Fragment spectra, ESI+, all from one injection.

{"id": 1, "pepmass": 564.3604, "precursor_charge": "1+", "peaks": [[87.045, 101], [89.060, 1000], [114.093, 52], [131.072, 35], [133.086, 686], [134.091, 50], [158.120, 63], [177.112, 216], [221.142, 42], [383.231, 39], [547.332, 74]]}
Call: The ion is C24H54NO13+. Likely class: Organooxygen compounds. It comes off at 2.6 min.
Peak assignments: 87.045 = C4H7O2+ | 89.060 = C4H9O2+ | 133.086 = C6H13O3+ | 158.120 = C8H16NO2+ | 177.112 = C8H17O4+ | 547.332 = C24H51O13+

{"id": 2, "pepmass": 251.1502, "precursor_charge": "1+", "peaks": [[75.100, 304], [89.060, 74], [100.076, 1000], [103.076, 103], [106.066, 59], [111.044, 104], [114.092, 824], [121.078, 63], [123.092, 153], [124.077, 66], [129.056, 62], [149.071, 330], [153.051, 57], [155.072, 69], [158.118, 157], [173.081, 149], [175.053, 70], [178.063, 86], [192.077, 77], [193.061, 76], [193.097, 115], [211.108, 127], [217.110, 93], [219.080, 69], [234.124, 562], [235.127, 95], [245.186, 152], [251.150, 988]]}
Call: Ion C12H19N4O2+, likely [M+H]+ of C12H18N4O2; structure open. It comes off at 2.6 min.
Peak assignments: 100.076 = C5H10NO+ | 103.076 = C5H11O2+ | 106.066 = C7H8N+ | 111.044 = C6H7O2+ | 114.092 = C6H12NO+ | 121.078 = C7H9N2+ | 123.092 = C7H11N2+ | 124.077 = C7H10NO+ | 149.071 = C8H9N2O+ | 158.118 = C8H16NO2+ | 178.063 = C8H8N3O2+ | 192.077 = C9H10N3O2+ | 193.097 = C10H13N2O2+ | 217.110 = C11H13N4O+ | 234.124 = C12H16N3O2+ | 251.150 = precursor

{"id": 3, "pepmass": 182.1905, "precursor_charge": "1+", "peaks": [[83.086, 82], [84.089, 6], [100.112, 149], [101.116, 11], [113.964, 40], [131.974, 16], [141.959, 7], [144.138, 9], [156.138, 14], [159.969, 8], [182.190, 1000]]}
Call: The ion is C12H24N+. Likely class: Organonitrogen compounds. It comes off at 2.6 min.
Peak assignments: 83.086 = C6H11+ | 100.112 = C6H14N+ | 182.190 = precursor

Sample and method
Species: Homo sapiens
Mass spectrometer: Q Exactive
Study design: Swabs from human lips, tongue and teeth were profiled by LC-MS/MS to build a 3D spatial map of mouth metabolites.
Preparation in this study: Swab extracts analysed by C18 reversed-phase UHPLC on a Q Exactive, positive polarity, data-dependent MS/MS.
Method: C18 RP-UHPLC, Q Exactive, positive mode
Material: mouth swab
Title: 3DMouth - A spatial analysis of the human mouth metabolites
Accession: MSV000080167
